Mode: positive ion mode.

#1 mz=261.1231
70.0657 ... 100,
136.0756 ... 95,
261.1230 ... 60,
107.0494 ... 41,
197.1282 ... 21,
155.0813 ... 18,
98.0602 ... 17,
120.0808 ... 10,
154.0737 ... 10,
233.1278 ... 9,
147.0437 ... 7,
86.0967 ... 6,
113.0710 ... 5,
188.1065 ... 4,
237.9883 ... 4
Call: [M+H]+, C14H16N2O3, O=C1C(Cc2ccc(O)cc2)N=C(O)C2CCCN12, cyclo(tyrosyl-prolyl) [level 2]. (Organic acids and derivatives / Carboxylic acids and derivatives). Eluted at 0.3 min.
Assigned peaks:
m/z 70.0657 C4H8N+ pyrrolinium (proline/pyrrolidine immonium)
m/z 98.0602 C5H8NO+
m/z 107.0494 C7H7O+ hydroxybenzyl
m/z 113.0710 C5H9N2O+
m/z 136.0756 C8H10NO+ tyrosine immonium
m/z 147.0437 C9H7O2+
m/z 155.0813 C7H11N2O2+
m/z 188.1065 C12H14NO+
m/z 233.1278 C13H17N2O2+
m/z 261.1230 C14H17N2O3+ precursor

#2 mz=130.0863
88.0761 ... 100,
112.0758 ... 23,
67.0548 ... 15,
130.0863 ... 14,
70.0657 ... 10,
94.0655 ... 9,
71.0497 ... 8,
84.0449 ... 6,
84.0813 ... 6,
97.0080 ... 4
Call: Ion formula C6H12NO2+; adduct and structure open. Eluted at 0.4 min.
Assigned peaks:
m/z 67.0548 C5H7+
m/z 70.0657 C4H8N+
m/z 71.0497 C4H7O+
m/z 84.0449 C4H6NO+
m/z 84.0813 C5H10N+
m/z 88.0761 C4H10NO+
m/z 94.0655 C6H8N+
m/z 112.0758 C6H10NO+
m/z 130.0863 C6H12NO2+ precursor

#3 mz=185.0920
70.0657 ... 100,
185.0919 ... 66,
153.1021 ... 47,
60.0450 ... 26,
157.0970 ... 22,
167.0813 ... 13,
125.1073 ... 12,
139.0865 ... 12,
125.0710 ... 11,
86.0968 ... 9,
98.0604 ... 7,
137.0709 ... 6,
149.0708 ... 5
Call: Ion formula C8H13N2O3+; adduct and structure open. Likely class: Carboxylic acids and derivatives. Eluted at 0.3 min.
Ranked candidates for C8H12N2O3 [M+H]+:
O=C1NC(CO)C(=O)N2CCCC12 47%
other 53%
Assigned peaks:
m/z 60.0450 C2H6NO+
m/z 70.0657 C4H8N+
m/z 86.0968 C5H12N+
m/z 98.0604 C5H8NO+
m/z 125.0710 C6H9N2O+
m/z 137.0709 C7H9N2O+
m/z 139.0865 C7H11N2O+
m/z 149.0708 C8H9N2O+
m/z 157.0970 C7H13N2O2+
m/z 167.0813 C8H11N2O2+
m/z 185.0919 C8H13N2O3+ precursor

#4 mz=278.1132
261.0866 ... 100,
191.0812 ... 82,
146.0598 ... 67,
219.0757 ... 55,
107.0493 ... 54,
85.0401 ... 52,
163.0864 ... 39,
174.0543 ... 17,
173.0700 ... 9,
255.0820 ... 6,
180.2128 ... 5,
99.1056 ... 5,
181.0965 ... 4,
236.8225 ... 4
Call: Likely formula C13H15N3O4 ([M+H]+, ion C13H16N3O4+). Likely class: Carboxylic acids and derivatives. Eluted at 0.4 min.
Ranked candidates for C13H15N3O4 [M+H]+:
NC(=O)CC1NC(=O)C(Cc2ccc(O)cc2)NC1=O (in silico) 18%
other 82%
Assigned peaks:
m/z 85.0401 C3H5N2O+
m/z 107.0493 C7H7O+
m/z 146.0598 C9H8NO+
m/z 163.0864 C9H11N2O+
m/z 173.0700 C10H9N2O+
m/z 174.0543 C10H8NO2+
m/z 181.0965 C9H13N2O2+
m/z 191.0812 C10H11N2O2+
m/z 219.0757 C11H11N2O3+
m/z 261.0866 C13H13N2O4+

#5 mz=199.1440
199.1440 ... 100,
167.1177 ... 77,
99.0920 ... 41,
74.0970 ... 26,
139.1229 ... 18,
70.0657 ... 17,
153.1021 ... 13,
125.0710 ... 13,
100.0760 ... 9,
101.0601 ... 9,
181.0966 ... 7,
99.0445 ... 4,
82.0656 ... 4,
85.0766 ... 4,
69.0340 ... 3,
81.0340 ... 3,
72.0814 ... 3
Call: Ion formula C10H19N2O2+; adduct and structure open. Eluted at 0.3 min.
Assigned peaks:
m/z 69.0340 C4H5O+
m/z 70.0657 C4H8N+
m/z 72.0814 C4H10N+
m/z 74.0970 C4H12N+
m/z 81.0340 C5H5O+
m/z 82.0656 C5H8N+
m/z 85.0766 C4H9N2+
m/z 99.0445 C5H7O2+
m/z 99.0920 C5H11N2+
m/z 100.0760 C5H10NO+
m/z 101.0601 C5H9O2+
m/z 125.0710 C6H9N2O+
m/z 139.1229 C8H15N2+
m/z 153.1021 C8H13N2O+
m/z 167.1177 C9H15N2O+
m/z 199.1440 C10H19N2O2+ precursor

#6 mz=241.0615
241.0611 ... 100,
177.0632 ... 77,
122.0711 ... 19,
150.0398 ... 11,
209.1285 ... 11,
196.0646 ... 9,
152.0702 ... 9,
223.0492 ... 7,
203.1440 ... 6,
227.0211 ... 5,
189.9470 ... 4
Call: Likely formula C8H14N2O3S ([M+Na]+, ion C8H14N2NaO3S+). Likely class: Carboxylic acids and derivatives. This ion alone may not settle the call. Eluted at 0.3 min.
Assigned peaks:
m/z 152.0702 C8H10NO2+
m/z 177.0632 C7H10N2NaO2+
m/z 241.0611 C8H14N2NaO3S+ precursor

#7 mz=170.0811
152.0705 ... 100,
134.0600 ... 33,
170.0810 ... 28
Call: Best structure, with high confidence: pyridoxine, Cc1ncc(CO)c(CO)c1O (C8H11NO3, [M+H]+). Likely class: Pyridines and derivatives. Eluted at 0.3 min.
Ranked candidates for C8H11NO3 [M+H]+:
pyridoxine, Cc1ncc(CO)c(CO)c1O 90%
other 10%
Assigned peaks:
m/z 134.0600 C8H8NO+
m/z 152.0705 C8H10NO2+
m/z 170.0810 C8H12NO3+ precursor

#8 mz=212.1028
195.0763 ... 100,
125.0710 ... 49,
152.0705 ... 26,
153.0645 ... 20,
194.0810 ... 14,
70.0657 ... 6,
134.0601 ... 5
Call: Likely formula C9H13N3O3 ([M+H]+, ion C9H14N3O3+). Eluted at 0.4 min.
Ranked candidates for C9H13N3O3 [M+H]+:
NC(=O)CC1NC(=O)C2CCCN2C1=O (in silico) 11%
other 89%
Assigned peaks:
m/z 70.0657 C4H8N+
m/z 125.0710 C6H9N2O+
m/z 134.0601 C8H8NO+
m/z 152.0705 C8H10NO2+
m/z 195.0763 C9H11N2O3+

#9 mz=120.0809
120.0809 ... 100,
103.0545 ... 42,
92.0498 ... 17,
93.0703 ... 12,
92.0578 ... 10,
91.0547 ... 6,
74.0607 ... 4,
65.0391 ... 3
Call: Ion formula C8H10N+; adduct and structure open. Likely class: Organonitrogen compounds. Eluted at 0.4 min.
Assigned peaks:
m/z 65.0391 C5H5+
m/z 91.0547 C7H7+
m/z 92.0498 C6H6N+
m/z 93.0703 C7H9+
m/z 103.0545 C8H7+
m/z 120.0809 C8H10N+ precursor

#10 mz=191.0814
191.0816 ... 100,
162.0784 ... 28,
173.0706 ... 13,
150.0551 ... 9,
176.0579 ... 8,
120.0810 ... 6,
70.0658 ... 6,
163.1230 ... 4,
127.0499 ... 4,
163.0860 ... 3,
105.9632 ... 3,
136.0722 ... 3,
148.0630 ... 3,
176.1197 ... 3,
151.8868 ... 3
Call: Ion formula C10H11N2O2+; adduct and structure open. Eluted at 0.4 min.
Assigned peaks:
m/z 70.0658 C4H8N+
m/z 120.0810 C8H10N+
m/z 127.0499 C5H7N2O2+
m/z 150.0551 C8H8NO2+
m/z 162.0784 C9H10N2O+•
m/z 163.0860 C9H11N2O+
m/z 173.0706 C10H9N2O+
m/z 176.0579 C9H8N2O2+•
m/z 191.0816 C10H11N2O2+ precursor

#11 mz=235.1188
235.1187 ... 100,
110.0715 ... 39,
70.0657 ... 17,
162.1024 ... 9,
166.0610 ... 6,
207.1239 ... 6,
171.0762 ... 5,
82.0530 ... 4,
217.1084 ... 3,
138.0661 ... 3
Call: Ion formula C11H15N4O2+; adduct and structure open. Likely class: Carboxylic acids and derivatives. Eluted at 0.3 min.
Assigned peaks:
m/z 70.0657 C4H8N+
m/z 110.0715 C5H8N3+
m/z 138.0661 C6H8N3O+
m/z 162.1024 C9H12N3+
m/z 166.0610 C7H8N3O2+
m/z 207.1239 C10H15N4O+
m/z 217.1084 C11H13N4O+
m/z 235.1187 C11H15N4O2+ precursor

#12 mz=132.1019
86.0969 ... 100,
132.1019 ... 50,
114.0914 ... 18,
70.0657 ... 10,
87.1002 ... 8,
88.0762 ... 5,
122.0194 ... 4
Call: Likely formula C6H13NO2 ([M+H]+, ion C6H14NO2+). Likely class: Carboxylic acids and derivatives. Eluted at 0.3 min.
Ranked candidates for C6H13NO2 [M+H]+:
Leucine, CC(C)CC(N)C(=O)O 22%
Isoleucine, CCC(C)C(N)C(=O)O 4%
other 74%
Assigned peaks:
m/z 70.0657 C4H8N+
m/z 86.0969 C5H12N+
m/z 88.0762 C4H10NO+
m/z 114.0914 C6H12NO+
m/z 132.1019 C6H14NO2+ precursor

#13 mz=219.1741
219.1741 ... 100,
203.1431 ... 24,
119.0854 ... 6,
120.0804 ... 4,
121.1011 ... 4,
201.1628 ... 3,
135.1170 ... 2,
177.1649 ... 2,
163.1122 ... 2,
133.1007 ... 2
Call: Formula only (level 4): ion C15H23O+; adduct uncertain. Eluted at 0.2 min.
Assigned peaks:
m/z 119.0854 C9H11+
m/z 121.1011 C9H13+
m/z 133.1007 C10H13+
m/z 135.1170 C10H15+
m/z 163.1122 C11H15O+
m/z 203.1431 C14H19O+
m/z 219.1741 C15H23O+ precursor

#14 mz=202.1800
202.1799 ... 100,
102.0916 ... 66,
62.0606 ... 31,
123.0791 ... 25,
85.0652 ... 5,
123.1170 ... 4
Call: [M+H]+ of 4-Hydroxy-1-(2-hydroxyethyl)-2,2,6,6-tetramethylpiperidine (C11H23NO2); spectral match. CC1(C)CC(O)CC(C)(C)N1CCO. Eluted at 0.3 min.
Assigned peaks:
m/z 62.0606 C2H8NO+
m/z 85.0652 C5H9O+
m/z 102.0916 C5H12NO+
m/z 123.1170 C9H15+
m/z 202.1799 C11H24NO2+ precursor

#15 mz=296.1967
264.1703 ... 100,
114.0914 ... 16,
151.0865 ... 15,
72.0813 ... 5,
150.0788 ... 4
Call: Tentative composition C15H26N3O3+. Eluted at 0.3 min.
Assigned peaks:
m/z 72.0813 C4H10N+
m/z 114.0914 C6H12NO+
m/z 151.0865 C8H11N2O+
m/z 264.1703 C14H22N3O2+

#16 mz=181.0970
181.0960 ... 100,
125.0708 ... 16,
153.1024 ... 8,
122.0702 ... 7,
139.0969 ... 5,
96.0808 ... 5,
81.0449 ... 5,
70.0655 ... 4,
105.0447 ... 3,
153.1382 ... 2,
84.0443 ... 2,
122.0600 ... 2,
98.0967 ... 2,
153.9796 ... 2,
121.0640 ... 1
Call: Ion formula C9H13N2O2+; adduct and structure open. Eluted at 0.2 min.
Assigned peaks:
m/z 70.0655 C4H8N+
m/z 81.0449 C4H5N2+
m/z 84.0443 C4H6NO+
m/z 96.0808 C6H10N+
m/z 98.0967 C6H12N+
m/z 105.0447 C6H5N2+
m/z 121.0640 C8H9O+
m/z 122.0600 C7H8NO+
m/z 125.0708 C6H9N2O+
m/z 153.1024 C8H13N2O+
m/z 181.0960 C9H13N2O2+ precursor

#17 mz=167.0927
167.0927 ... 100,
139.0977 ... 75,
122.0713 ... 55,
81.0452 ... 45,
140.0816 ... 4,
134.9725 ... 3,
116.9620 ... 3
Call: Ion formula C7H11N4O+; adduct and structure open. Eluted at 0.3 min.
Assigned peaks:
m/z 81.0452 C4H5N2+
m/z 122.0713 C6H8N3+
m/z 139.0977 C6H11N4+
m/z 140.0816 C6H10N3O+
m/z 167.0927 C7H11N4O+ precursor

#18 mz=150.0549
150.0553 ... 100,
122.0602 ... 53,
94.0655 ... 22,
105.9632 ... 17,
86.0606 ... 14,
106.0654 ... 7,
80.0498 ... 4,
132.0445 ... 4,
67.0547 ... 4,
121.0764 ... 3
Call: Ion formula C8H8NO2+; adduct and structure open. Eluted at 0.4 min.
Assigned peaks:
m/z 67.0547 C5H7+
m/z 80.0498 C5H6N+
m/z 94.0655 C6H8N+
m/z 106.0654 C7H8N+
m/z 122.0602 C7H8NO+
m/z 132.0445 C8H6NO+
m/z 150.0553 C8H8NO2+ precursor

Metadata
Organism or sample type: Streptomyces sp.
Instrument: Q Exactive HF
Data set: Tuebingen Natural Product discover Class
